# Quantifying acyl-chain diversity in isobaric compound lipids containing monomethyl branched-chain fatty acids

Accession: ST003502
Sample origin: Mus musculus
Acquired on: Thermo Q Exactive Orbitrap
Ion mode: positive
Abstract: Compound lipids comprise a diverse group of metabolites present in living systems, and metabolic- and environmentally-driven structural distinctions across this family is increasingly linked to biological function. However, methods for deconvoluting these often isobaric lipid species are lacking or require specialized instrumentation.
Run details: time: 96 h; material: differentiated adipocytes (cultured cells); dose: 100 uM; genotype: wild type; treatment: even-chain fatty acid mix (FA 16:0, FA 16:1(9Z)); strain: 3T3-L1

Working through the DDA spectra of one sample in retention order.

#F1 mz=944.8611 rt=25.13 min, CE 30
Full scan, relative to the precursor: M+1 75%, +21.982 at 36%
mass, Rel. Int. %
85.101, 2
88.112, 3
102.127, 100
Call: No annotation.

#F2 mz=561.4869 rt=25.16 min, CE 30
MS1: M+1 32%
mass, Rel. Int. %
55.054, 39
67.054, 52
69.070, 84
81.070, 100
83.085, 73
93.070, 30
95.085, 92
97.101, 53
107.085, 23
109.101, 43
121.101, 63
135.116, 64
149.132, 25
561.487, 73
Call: Ion formula C36H65O4+; adduct and structure open. Estimated probability 1.00.
Peak assignments: 561.487 = C36H65O4+ (precursor); 149.132 = C11H17+; 135.116 = C10H15+; 121.101 = C9H13+; 109.101 = C8H13+; 107.085 = C8H11+; 97.101 = C7H13+; 95.085 = C7H11+; 93.070 = C7H9+; 83.085 = C6H11+; 81.070 = C6H9+; 69.070 = C5H9+; 67.054 = C5H7+; 55.054 = C4H7+

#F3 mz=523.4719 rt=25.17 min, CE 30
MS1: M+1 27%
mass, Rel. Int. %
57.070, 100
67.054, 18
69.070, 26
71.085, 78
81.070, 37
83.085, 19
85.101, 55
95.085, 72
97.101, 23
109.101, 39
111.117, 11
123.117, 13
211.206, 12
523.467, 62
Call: Ion formula C33H63O4+; adduct and structure open. Likely class: Glycerolipids. Estimated probability 1.00.
Peak assignments: 523.467 = C33H63O4+ (precursor); 123.117 = C9H15+; 111.117 = C8H15+; 109.101 = C8H13+; 97.101 = C7H13+; 95.085 = C7H11+; 85.101 = C6H13+; 83.085 = C6H11+; 81.070 = C6H9+; 71.085 = C5H11+; 69.070 = C5H9+; 67.054 = C5H7+; 57.070 = C4H9+

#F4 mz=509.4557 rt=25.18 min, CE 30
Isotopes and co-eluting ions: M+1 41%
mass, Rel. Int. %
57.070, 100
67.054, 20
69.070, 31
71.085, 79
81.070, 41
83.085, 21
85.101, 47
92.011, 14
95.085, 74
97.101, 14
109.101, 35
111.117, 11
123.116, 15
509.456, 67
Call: Ion formula C32H61O4+; adduct and structure open. Likely class: Glycerolipids. Estimated probability 0.92.
Peak assignments: 509.456 = C32H61O4+ (precursor); 123.116 = C9H15+; 111.117 = C8H15+; 109.101 = C8H13+; 97.101 = C7H13+; 95.085 = C7H11+; 85.101 = C6H13+; 83.085 = C6H11+; 81.070 = C6H9+; 71.085 = C5H11+; 69.070 = C5H9+; 67.054 = C5H7+; 57.070 = C4H9+

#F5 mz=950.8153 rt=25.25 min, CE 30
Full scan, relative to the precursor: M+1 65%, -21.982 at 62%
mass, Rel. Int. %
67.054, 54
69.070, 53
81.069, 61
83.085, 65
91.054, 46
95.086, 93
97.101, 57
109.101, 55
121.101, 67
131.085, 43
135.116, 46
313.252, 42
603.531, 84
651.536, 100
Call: Lipid: TG 58:7 (C61H104O6, [M+NH4]+).
Peak assignments: 603.531 = C39H71O4+; 313.252 = C22H33O+; 135.116 = C10H15+; 131.085 = C10H11+; 121.101 = C9H13+; 109.101 = C8H13+; 97.101 = C7H13+; 95.086 = C7H11+; 91.054 = C7H7+; 83.085 = C6H11+; 81.069 = C6H9+; 69.070 = C5H9+; 67.054 = C5H7+

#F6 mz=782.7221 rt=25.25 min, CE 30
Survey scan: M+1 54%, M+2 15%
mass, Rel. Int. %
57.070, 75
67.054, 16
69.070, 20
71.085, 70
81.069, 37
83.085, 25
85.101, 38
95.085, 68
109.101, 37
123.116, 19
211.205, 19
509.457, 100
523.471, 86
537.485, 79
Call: Lipid: TG 45:0 (C48H92O6, [M+NH4]+). Only the total of carbons and double bonds is known.
Peak assignments: 537.485 = C34H65O4+; 523.471 = C33H63O4+; 509.457 = C32H61O4+; 211.205 = C14H27O+; 123.116 = C9H15+; 109.101 = C8H13+; 95.085 = C7H11+; 85.101 = C6H13+; 83.085 = C6H11+; 81.069 = C6H9+; 71.085 = C5H11+; 69.070 = C5H9+; 67.054 = C5H7+; 57.070 = C4H9+

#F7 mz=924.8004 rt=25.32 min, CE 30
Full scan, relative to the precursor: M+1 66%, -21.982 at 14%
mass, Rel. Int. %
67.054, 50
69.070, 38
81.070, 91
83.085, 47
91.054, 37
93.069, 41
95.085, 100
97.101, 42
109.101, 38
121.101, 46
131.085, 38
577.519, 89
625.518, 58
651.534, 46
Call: Lipid: TG 56:6 (C59H102O6, [M+NH4]+). Sum composition; the individual chains are not resolved.
Peak assignments: 651.534 = C43H71O4+; 625.518 = C41H69O4+; 577.519 = C37H69O4+; 131.085 = C10H11+; 121.101 = C9H13+; 109.101 = C8H13+; 97.101 = C7H13+; 95.085 = C7H11+; 93.069 = C7H9+; 91.054 = C7H7+; 83.085 = C6H11+; 81.070 = C6H9+; 69.070 = C5H9+; 67.054 = C5H7+

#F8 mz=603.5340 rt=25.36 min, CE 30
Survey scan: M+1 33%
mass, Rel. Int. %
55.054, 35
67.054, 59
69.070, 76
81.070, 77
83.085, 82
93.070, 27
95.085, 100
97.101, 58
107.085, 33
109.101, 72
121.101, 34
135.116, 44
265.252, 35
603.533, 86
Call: Ion formula C39H71O4+; adduct and structure open. Likely class: Glycerolipids. Estimated probability 1.00.
Peak assignments: 603.533 = C39H71O4+ (precursor); 265.252 = C18H33O+; 135.116 = C10H15+; 121.101 = C9H13+; 109.101 = C8H13+; 107.085 = C8H11+; 97.101 = C7H13+; 95.085 = C7H11+; 93.070 = C7H9+; 83.085 = C6H11+; 81.070 = C6H9+; 69.070 = C5H9+; 67.054 = C5H7+; 55.054 = C4H7+

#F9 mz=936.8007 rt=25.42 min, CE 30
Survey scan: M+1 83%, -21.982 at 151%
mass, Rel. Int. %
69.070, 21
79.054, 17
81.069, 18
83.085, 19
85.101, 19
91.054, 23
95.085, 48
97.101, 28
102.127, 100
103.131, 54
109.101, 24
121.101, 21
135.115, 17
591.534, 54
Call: Ion formula C60H106NO6+; adduct and structure open. Likely class: Glycerolipids. Estimated probability 0.96.
Peak assignments: 591.534 = C38H71O4+; 121.101 = C9H13+; 109.101 = C8H13+; 97.101 = C7H13+; 95.085 = C7H11+; 91.054 = C7H7+; 85.101 = C6H13+; 83.085 = C6H11+; 81.069 = C6H9+; 79.054 = C6H7+; 69.070 = C5H9+

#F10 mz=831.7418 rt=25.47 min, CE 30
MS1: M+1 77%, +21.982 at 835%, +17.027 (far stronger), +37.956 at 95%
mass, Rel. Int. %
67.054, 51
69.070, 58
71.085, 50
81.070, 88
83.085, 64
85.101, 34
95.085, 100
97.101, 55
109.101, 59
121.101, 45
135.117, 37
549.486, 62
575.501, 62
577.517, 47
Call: Tentative composition C53H99O6+.
Peak assignments: 577.517 = C37H69O4+; 575.501 = C37H67O4+; 549.486 = C35H65O4+; 135.117 = C10H15+; 121.101 = C9H13+; 109.101 = C8H13+; 97.101 = C7H13+; 95.085 = C7H11+; 85.101 = C6H13+; 83.085 = C6H11+; 81.070 = C6H9+; 71.085 = C5H11+; 69.070 = C5H9+; 67.054 = C5H7+

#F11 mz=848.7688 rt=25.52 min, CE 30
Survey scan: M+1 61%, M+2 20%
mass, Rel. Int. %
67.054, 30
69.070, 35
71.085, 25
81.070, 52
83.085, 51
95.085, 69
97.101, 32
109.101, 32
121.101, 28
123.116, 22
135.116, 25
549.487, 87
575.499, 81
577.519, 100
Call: triacylglycerol; TG 50:2; C53H98O6; [M+NH4]+. Only the total of carbons and double bonds is known.
Peak assignments: 577.519 = C37H69O4+; 549.487 = C35H65O4+; 135.116 = C10H15+; 123.116 = C9H15+; 121.101 = C9H13+; 109.101 = C8H13+; 97.101 = C7H13+; 95.085 = C7H11+; 83.085 = C6H11+; 81.070 = C6H9+; 71.085 = C5H11+; 69.070 = C5H9+; 67.054 = C5H7+

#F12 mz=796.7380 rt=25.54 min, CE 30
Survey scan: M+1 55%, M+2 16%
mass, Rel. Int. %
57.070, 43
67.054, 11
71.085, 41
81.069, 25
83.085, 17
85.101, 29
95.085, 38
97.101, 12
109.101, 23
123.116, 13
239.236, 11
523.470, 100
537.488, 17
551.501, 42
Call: Lipid: TG 46:0 (C49H94O6, [M+NH4]+).
Peak assignments: 551.501 = C35H67O4+; 537.488 = C34H65O4+; 523.470 = C33H63O4+; 239.236 = C16H31O+; 123.116 = C9H15+; 109.101 = C8H13+; 97.101 = C7H13+; 95.085 = C7H11+; 85.101 = C6H13+; 83.085 = C6H11+; 81.069 = C6H9+; 71.085 = C5H11+; 67.054 = C5H7+; 57.070 = C4H9+

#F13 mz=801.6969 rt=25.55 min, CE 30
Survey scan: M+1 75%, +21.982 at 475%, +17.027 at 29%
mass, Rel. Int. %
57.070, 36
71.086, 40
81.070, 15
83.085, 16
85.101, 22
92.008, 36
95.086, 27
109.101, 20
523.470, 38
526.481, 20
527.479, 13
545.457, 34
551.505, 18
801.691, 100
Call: Tentative composition C49H94NaO6+.
Peak assignments: 801.691 = C49H94NaO6+ (precursor); 527.479 = C34H64NaO2+; 109.101 = C8H13+; 95.086 = C7H11+; 85.101 = C6H13+; 83.085 = C6H11+; 81.070 = C6H9+; 71.086 = C5H11+; 57.070 = C4H9+

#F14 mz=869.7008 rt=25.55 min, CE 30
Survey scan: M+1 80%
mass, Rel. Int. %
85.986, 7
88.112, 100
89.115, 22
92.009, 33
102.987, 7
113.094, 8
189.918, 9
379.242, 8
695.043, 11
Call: Unknown.

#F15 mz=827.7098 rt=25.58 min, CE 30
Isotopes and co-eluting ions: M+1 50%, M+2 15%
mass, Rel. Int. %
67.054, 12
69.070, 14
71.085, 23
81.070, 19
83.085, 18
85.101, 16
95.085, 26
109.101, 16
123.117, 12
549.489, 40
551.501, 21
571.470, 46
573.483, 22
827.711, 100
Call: Ion C51H96NaO6+, likely [M+Na]+ of C51H96O6; structure open. Likely class: Glycerolipids. Estimated probability 0.93.
Peak assignments: 827.711 = C51H96NaO6+ (precursor); 573.483 = C35H66NaO4+; 571.470 = C35H64NaO4+; 123.117 = C9H15+; 109.101 = C8H13+; 95.085 = C7H11+; 85.101 = C6H13+; 83.085 = C6H11+; 81.070 = C6H9+; 71.085 = C5H11+; 69.070 = C5H9+; 67.054 = C5H7+

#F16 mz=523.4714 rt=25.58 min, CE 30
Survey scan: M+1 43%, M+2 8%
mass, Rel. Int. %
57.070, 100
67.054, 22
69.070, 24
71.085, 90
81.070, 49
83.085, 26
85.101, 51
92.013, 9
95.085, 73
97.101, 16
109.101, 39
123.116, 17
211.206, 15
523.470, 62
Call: Ion formula C33H63O4+; adduct and structure open. Likely class: Glycerolipids. Estimated probability 1.00.
Peak assignments: 523.470 = C33H63O4+ (precursor); 211.206 = C14H27O+; 123.116 = C9H15+; 109.101 = C8H13+; 97.101 = C7H13+; 95.085 = C7H11+; 85.101 = C6H13+; 83.085 = C6H11+; 81.070 = C6H9+; 71.085 = C5H11+; 69.070 = C5H9+; 67.054 = C5H7+; 57.070 = C4H9+

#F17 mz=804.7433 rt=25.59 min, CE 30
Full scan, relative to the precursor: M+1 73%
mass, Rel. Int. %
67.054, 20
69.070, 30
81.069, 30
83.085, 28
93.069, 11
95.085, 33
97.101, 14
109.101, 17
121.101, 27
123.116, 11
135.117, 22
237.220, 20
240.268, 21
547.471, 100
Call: Ion formula C51H98NO5+; adduct and structure open. Likely class: Glycerolipids. Estimated probability 0.92.
Peak assignments: 547.471 = C35H63O4+; 240.268 = C16H34N+; 237.220 = C16H29O+; 135.117 = C10H15+; 123.116 = C9H15+; 121.101 = C9H13+; 109.101 = C8H13+; 97.101 = C7H13+; 95.085 = C7H11+; 93.069 = C7H9+; 83.085 = C6H11+; 81.069 = C6H9+; 69.070 = C5H9+; 67.054 = C5H7+

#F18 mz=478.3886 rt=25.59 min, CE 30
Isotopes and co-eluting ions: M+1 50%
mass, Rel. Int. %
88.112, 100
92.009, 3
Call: Ion formula C29H52NO4+; adduct and structure open. Likely class: Steroids and steroid derivatives. Estimated probability 0.93.
Peak assignments: 88.112 = C5H14N+

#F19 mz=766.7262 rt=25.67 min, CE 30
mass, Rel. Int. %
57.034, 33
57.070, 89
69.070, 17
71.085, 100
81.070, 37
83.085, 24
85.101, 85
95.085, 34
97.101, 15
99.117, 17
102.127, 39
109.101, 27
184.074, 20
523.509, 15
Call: Ion formula C48H96NO5+; adduct and structure open. Likely class: Glycerolipids. Estimated probability 0.93.
Peak assignments: 109.101 = C8H13+; 99.117 = C7H15+; 97.101 = C7H13+; 95.085 = C7H11+; 85.101 = C6H13+; 83.085 = C6H11+; 81.070 = C6H9+; 71.085 = C5H11+; 69.070 = C5H9+; 57.070 = C4H9+; 57.034 = C3H5O+

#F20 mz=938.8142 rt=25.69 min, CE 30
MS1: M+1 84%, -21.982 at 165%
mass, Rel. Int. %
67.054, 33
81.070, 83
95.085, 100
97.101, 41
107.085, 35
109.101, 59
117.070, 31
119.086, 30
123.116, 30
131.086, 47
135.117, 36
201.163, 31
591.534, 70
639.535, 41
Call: Ion formula C60H108NO6+; adduct and structure open. Likely class: Glycerolipids. Estimated probability 0.95.
Peak assignments: 591.534 = C38H71O4+; 201.163 = C15H21+; 135.117 = C10H15+; 131.086 = C10H11+; 123.116 = C9H15+; 119.086 = C9H11+; 117.070 = C9H9+; 109.101 = C8H13+; 107.085 = C8H11+; 97.101 = C7H13+; 95.085 = C7H11+; 81.070 = C6H9+; 67.054 = C5H7+

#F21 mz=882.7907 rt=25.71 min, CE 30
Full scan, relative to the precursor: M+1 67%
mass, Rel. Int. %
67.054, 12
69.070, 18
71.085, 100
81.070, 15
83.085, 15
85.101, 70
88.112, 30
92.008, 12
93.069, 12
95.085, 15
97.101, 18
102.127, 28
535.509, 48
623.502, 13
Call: Ion formula C57H104NO5+; adduct and structure open. Likely class: Glycerolipids. Estimated probability 0.97.
Peak assignments: 535.509 = C35H67O3+; 97.101 = C7H13+; 95.085 = C7H11+; 93.069 = C7H9+; 85.101 = C6H13+; 83.085 = C6H11+; 81.070 = C6H9+; 71.085 = C5H11+; 69.070 = C5H9+; 67.054 = C5H7+

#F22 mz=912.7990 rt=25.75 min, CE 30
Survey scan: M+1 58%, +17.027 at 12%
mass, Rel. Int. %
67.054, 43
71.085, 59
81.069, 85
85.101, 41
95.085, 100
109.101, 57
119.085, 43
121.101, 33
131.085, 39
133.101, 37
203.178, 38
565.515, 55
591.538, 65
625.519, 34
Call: Lipid: TG 55:5 (C58H102O6, [M+NH4]+). Only the total of carbons and double bonds is known.
Peak assignments: 625.519 = C41H69O4+; 203.178 = C15H23+; 133.101 = C10H13+; 131.085 = C10H11+; 121.101 = C9H13+; 119.085 = C9H11+; 109.101 = C8H13+; 95.085 = C7H11+; 85.101 = C6H13+; 81.069 = C6H9+; 71.085 = C5H11+; 67.054 = C5H7+

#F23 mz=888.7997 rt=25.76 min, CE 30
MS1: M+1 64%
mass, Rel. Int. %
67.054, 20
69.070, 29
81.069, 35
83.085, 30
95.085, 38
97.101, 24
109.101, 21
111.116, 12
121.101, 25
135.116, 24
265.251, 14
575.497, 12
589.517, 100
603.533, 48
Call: Lipid: TG 53:3 (C56H102O6, [M+NH4]+).
Peak assignments: 603.533 = C39H71O4+; 589.517 = C38H69O4+; 265.251 = C18H33O+; 135.116 = C10H15+; 121.101 = C9H13+; 111.116 = C8H15+; 109.101 = C8H13+; 97.101 = C7H13+; 95.085 = C7H11+; 83.085 = C6H11+; 81.069 = C6H9+; 69.070 = C5H9+; 67.054 = C5H7+

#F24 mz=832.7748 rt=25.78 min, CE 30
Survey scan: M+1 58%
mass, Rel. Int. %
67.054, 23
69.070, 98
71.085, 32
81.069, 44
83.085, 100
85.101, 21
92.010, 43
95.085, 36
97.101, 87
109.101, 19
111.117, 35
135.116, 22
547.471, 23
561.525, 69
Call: Ion C53H102NO5+, likely [M+NH4]+ of C53H98O5; structure open. Likely class: Glycerolipids. Estimated probability 0.90.
Peak assignments: 547.471 = C35H63O4+; 135.116 = C10H15+; 111.117 = C8H15+; 109.101 = C8H13+; 97.101 = C7H13+; 95.085 = C7H11+; 85.101 = C6H13+; 83.085 = C6H11+; 81.069 = C6H9+; 71.085 = C5H11+; 69.070 = C5H9+; 67.054 = C5H7+

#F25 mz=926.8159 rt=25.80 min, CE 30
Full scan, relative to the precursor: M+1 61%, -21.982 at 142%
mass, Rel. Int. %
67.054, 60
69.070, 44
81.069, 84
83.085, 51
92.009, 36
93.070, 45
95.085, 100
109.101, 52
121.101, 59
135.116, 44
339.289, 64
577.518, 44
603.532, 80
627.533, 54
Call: Tentative composition C59H108NO6+.
Peak assignments: 627.533 = C41H71O4+; 603.532 = C39H71O4+; 577.518 = C37H69O4+; 339.289 = C21H39O3+; 135.116 = C10H15+; 121.101 = C9H13+; 109.101 = C8H13+; 95.085 = C7H11+; 93.070 = C7H9+; 83.085 = C6H11+; 81.069 = C6H9+; 69.070 = C5H9+; 67.054 = C5H7+

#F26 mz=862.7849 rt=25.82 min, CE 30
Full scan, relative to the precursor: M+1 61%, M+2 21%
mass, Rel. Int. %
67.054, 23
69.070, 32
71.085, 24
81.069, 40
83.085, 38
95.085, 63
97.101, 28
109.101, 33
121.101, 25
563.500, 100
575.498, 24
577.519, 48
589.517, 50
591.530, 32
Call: Level 3: TG 51:2 | C54H100O6 | [M+NH4]+.
Peak assignments: 589.517 = C38H69O4+; 577.519 = C37H69O4+; 121.101 = C9H13+; 109.101 = C8H13+; 97.101 = C7H13+; 95.085 = C7H11+; 83.085 = C6H11+; 81.069 = C6H9+; 71.085 = C5H11+; 69.070 = C5H9+; 67.054 = C5H7+

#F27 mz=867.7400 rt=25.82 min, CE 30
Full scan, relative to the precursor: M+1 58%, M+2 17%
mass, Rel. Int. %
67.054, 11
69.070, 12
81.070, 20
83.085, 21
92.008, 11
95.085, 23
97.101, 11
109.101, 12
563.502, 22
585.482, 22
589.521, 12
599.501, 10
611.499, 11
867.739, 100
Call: Tentative composition C54H100NaO6+.
Peak assignments: 867.739 = C54H100NaO6+ (precursor); 611.499 = C38H68NaO4+; 585.482 = C36H66NaO4+; 563.502 = C36H67O4+; 109.101 = C8H13+; 97.101 = C7H13+; 95.085 = C7H11+; 83.085 = C6H11+; 81.070 = C6H9+; 69.070 = C5H9+; 67.054 = C5H7+

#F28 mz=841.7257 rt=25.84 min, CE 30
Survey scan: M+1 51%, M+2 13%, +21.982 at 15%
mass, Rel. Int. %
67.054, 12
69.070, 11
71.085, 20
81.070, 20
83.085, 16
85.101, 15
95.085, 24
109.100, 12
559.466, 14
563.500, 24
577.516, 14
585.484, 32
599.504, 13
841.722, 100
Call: Ion C52H98NaO6+, likely [M+Na]+ of C52H98O6; structure open. Likely class: Glycerolipids. Estimated probability 0.90.
Peak assignments: 841.722 = C52H98NaO6+ (precursor); 585.484 = C36H66NaO4+; 109.100 = C8H13+; 95.085 = C7H11+; 85.101 = C6H13+; 83.085 = C6H11+; 81.070 = C6H9+; 71.085 = C5H11+; 69.070 = C5H9+; 67.054 = C5H7+

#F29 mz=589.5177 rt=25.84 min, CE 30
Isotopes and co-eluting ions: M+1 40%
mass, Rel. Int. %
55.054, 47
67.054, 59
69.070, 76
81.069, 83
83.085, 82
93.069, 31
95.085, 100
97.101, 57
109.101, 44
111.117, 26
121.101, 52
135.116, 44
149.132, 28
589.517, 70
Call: Ion formula C38H69O4+; adduct and structure open. Likely class: Glycerolipids. Estimated probability 0.99.
Peak assignments: 589.517 = C38H69O4+ (precursor); 149.132 = C11H17+; 135.116 = C10H15+; 121.101 = C9H13+; 111.117 = C8H15+; 109.101 = C8H13+; 97.101 = C7H13+; 95.085 = C7H11+; 93.069 = C7H9+; 83.085 = C6H11+; 81.069 = C6H9+; 69.070 = C5H9+; 67.054 = C5H7+; 55.054 = C4H7+

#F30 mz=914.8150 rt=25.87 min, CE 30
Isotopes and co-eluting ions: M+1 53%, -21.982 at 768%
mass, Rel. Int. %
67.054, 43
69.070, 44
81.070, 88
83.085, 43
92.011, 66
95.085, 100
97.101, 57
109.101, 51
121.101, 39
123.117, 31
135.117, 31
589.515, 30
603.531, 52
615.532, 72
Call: Tentative composition C58H108NO6+.
Peak assignments: 615.532 = C40H71O4+; 603.531 = C39H71O4+; 589.515 = C38H69O4+; 135.117 = C10H15+; 123.117 = C9H15+; 121.101 = C9H13+; 109.101 = C8H13+; 97.101 = C7H13+; 95.085 = C7H11+; 83.085 = C6H11+; 81.070 = C6H9+; 69.070 = C5H9+; 67.054 = C5H7+
